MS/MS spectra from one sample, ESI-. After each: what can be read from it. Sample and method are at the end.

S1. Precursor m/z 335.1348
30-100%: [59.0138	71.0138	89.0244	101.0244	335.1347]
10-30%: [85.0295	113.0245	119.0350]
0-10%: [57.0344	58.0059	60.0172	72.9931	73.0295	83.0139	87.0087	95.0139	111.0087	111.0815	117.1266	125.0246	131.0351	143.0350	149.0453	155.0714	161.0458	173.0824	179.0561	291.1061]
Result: Likely formula C14H24O9 ([M-H]-, ion C14H23O9-). (p = 0.99). CE 27.5.
Assigned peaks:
59.0138: C2H3O2-
71.0138: C3H3O2-
72.9931: C2HO3-
83.0139: C4H3O2-
85.0295: C4H5O2-
89.0244: C3H5O3-
101.0244: C4H5O3-
113.0245: C5H5O3-
119.0350: C4H7O4-
155.0714: C8H11O3- (C6H12O6 lost)
161.0458: C6H9O5- (C8H14O4 lost)
173.0824: C8H13O4- (C6H10O5 lost)
179.0561: C6H11O6- (C8H12O3 lost)
335.1347: C14H23O9- (precursor)

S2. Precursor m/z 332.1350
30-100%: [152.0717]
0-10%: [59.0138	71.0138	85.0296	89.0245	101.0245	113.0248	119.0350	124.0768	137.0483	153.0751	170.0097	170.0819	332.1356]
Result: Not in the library, but it fragments like Hydroxytyrosol 1-O-glucoside (OCC1OC(OCCc2ccc(O)c(O)c2)C(O)C(O)C1O) offset by +17.0265 = +H3N. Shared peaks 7, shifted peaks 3. Ion formula C14H22NO8-. Treat the relationship as a lead only. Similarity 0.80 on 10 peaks. CE 27.5.
Assigned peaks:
59.0138: C2H3O2-
71.0138: C3H3O2-
85.0296: C4H5O2-
89.0245: C3H5O3-
101.0245: C4H5O3-
113.0248: C5H5O3-
119.0350: C4H7O4-
124.0768: C7H10NO-
152.0717: C8H10NO2- (C6H12O6 lost)
170.0819: C8H12NO3- (C6H10O5 lost)
332.1356: C14H22NO8- (precursor)

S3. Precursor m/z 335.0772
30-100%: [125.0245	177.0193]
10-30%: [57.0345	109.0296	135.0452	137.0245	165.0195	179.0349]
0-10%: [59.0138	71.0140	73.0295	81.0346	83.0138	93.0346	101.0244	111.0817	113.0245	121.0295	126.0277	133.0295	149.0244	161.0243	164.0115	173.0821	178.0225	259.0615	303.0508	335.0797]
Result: Likely formula C16H16O8 ([M-H]-, ion C16H15O8-). (p = 0.97). CE 27.5.
Assigned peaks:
57.0345: C3H5O-
71.0140: C3H3O2-
93.0346: C6H5O-
109.0296: C6H5O2-
121.0295: C7H5O2-
125.0245: C6H5O3-
135.0452: C8H7O2-
137.0245: C7H5O3- (C9H10O5 lost)
149.0244: C8H5O3- (C8H10O5 lost)
161.0243: C9H5O3- (C7H10O5 lost)
165.0195: C8H5O4- (C8H10O4 lost)
177.0193: C9H5O4- (C7H10O4 lost)
179.0349: C9H7O4- (C7H8O4 lost)
303.0508: C15H11O7- (CH4O lost)
335.0797: C16H15O8- (precursor)

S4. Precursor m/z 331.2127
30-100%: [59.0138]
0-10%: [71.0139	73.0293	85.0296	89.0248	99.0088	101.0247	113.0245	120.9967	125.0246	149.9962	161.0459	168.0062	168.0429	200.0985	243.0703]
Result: Best ion formula, uncertain: C17H31O6-. (p = 0.77). CE 27.5.
Assigned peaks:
59.0138: C2H3O2-
71.0139: C3H3O2-
101.0247: C4H5O3-
161.0459: C6H9O5- (C11H22O lost)

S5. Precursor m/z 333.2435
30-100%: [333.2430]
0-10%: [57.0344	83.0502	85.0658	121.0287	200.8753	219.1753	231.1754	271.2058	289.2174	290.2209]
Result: Likely formula C21H34O3 ([M-H]-, ion C21H33O3-). (p = 0.92). CE 27.5.
Chance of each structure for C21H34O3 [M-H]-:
11-Keto-pregnanediol, CC(O)C1CCC2C3CCC4CC(O)CCC4(C)C3C(=O)CC12C, p=0.15
CC(=O)C1(O)CCC2C3CCC4CC(O)CCC4(C)C3CCC21C, p=0.03
something else, p=0.82
Assigned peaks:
57.0344: C3H5O-
83.0502: C5H7O-
85.0658: C5H9O-
219.1753: C15H23O- (C6H10O2 lost)
231.1754: C16H23O- (C5H10O2 lost)
289.2174: C19H29O2- (C2H4O lost)
333.2430: C21H33O3- (precursor)

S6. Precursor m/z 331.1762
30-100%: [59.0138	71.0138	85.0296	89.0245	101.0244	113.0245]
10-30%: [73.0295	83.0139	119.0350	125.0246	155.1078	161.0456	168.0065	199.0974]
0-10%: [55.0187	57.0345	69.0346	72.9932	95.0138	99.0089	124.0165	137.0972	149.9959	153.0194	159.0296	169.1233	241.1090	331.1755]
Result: Likely formula C16H28O7 ([M-H]-, ion C16H27O7-). (p = 0.96). CE 27.5.
Assigned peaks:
55.0187: C3H3O-
57.0345: C3H5O-
59.0138: C2H3O2-
69.0346: C4H5O-
71.0138: C3H3O2-
72.9932: C2HO3-
73.0295: C3H5O2-
83.0139: C4H3O2-
85.0296: C4H5O2-
89.0245: C3H5O3-
95.0138: C5H3O2-
99.0089: C4H3O3-
101.0244: C4H5O3-
113.0245: C5H5O3-
119.0350: C4H7O4-
125.0246: C6H5O3-
137.0972: C9H13O- (C7H14O6 lost)
153.0194: C7H5O4- (C9H22O3 lost)
155.1078: C9H15O2- (C7H12O5 lost)
159.0296: C6H7O5- (C10H20O2 lost)
161.0456: C6H9O5- (C10H18O2 lost)
168.0065: C7H4O5-•
169.1233: C10H17O2- (C6H10O5 lost)
199.0974: C10H15O4- (C6H12O3 lost)
241.1090: C12H17O5- (C4H10O2 lost)
331.1755: C16H27O7- (precursor)

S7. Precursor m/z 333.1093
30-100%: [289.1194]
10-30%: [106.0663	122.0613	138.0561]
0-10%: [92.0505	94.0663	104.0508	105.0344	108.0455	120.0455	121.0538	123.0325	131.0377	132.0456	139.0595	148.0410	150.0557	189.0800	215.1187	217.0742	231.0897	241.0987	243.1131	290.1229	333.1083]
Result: Likely formula C16H18N2O6 ([M-H]-, ion C16H17N2O6-). (p = 0.98). CE 27.5.
Assigned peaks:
94.0663: C6H8N-
106.0663: C7H8N-
120.0455: C7H6NO-
122.0613: C7H8NO-
132.0456: C8H6NO-
138.0561: C7H8NO2- (C9H9NO4 lost)
289.1194: C15H17N2O4- (CO2 lost)
333.1083: C16H17N2O6- (precursor)

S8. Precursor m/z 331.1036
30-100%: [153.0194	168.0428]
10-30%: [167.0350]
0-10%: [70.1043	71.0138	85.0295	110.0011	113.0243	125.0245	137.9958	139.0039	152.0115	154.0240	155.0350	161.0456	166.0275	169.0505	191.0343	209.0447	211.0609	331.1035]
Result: The ion is C14H19O9-. (p = 1.00). CE 27.5.
Assigned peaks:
125.0245: C6H5O3-
153.0194: C7H5O4- (C7H14O5 lost)
167.0350: C8H7O4- (C6H12O5 lost)
168.0428: C8H8O4-•
169.0505: C8H9O4- (C6H10O5 lost)
331.1035: C14H19O9- (precursor)

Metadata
Organism listed for the study: Laurus nobilis
Acquired on: Q Exactive
Dataset: Reference metabolome of Laurus nobilis, several tissues, redundant spectra removed
